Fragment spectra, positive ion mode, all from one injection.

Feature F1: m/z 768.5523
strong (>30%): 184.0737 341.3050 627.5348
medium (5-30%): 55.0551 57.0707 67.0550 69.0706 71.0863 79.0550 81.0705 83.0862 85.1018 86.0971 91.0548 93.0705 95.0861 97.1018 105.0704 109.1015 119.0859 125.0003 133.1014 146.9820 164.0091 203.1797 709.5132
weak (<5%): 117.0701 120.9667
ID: The ion is C43H79NO8P+. Likely class: Glycerophospholipids. Retention time: 325 s.
Peak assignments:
- 627.5348 C41H71O4+
- 203.1797 C15H23+
- 184.0737 C5H15NO4P+
- 133.1014 C10H13+
- 125.0003 C2H6O4P+
- 119.0859 C9H11+
- 117.0701 C9H9+
- 109.1015 C8H13+
- 105.0704 C8H9+
- 97.1018 C7H13+
- 95.0861 C7H11+
- 93.0705 C7H9+
- 91.0548 C7H7+
- 86.0971 C5H12N+
- 85.1018 C6H13+
- 83.0862 C6H11+
- 81.0705 C6H9+
- 79.0550 C6H7+
- 71.0863 C5H11+
- 69.0706 C5H9+
- 67.0550 C5H7+
- 57.0707 C4H9+
- 55.0551 C4H7+

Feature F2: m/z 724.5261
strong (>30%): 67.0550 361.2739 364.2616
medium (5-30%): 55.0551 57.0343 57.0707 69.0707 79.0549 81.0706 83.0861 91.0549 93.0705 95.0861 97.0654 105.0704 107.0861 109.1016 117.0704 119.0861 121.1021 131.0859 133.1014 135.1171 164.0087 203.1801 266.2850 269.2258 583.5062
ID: [M+H]+ of PE O-36:5, C41H74NO7P. Retention time: 325 s.
Peak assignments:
- 364.2616 C18H39NO4P+
- 361.2739 C23H37O3+
- 266.2850 C18H36N+
- 203.1801 C15H23+
- 135.1171 C10H15+
- 133.1014 C10H13+
- 131.0859 C10H11+
- 121.1021 C9H13+
- 119.0861 C9H11+
- 117.0704 C9H9+
- 109.1016 C8H13+
- 107.0861 C8H11+
- 105.0704 C8H9+
- 97.0654 C6H9O+
- 95.0861 C7H11+
- 93.0705 C7H9+
- 91.0549 C7H7+
- 83.0861 C6H11+
- 81.0706 C6H9+
- 79.0549 C6H7+
- 69.0707 C5H9+
- 67.0550 C5H7+
- 57.0707 C4H9+
- 57.0343 C3H5O+
- 55.0551 C4H7+

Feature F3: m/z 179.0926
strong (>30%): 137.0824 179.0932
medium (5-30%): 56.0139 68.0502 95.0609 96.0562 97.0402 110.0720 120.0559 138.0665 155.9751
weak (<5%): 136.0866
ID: Best ion formula, uncertain: C8H11N4O+. Retention time: 325 s.
Peak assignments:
- 179.0932 precursor
- 138.0665 C6H8N3O+
- 137.0824 C6H9N4+
- 136.0866 C7H10N3+
- 120.0559 C6H6N3+
- 110.0720 C5H8N3+
- 97.0402 C4H5N2O+
- 96.0562 C4H6N3+
- 95.0609 C5H7N2+
- 68.0502 C4H6N+
- 56.0139 C2H2NO+

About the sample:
Species: Mus musculus
Instrument: Q Exactive Plus
Treatment: uninfected control
Latitude and longitude as deposited: 35.19 N, 97.44 W
Material: lung tissue
Health: healthy
Extract: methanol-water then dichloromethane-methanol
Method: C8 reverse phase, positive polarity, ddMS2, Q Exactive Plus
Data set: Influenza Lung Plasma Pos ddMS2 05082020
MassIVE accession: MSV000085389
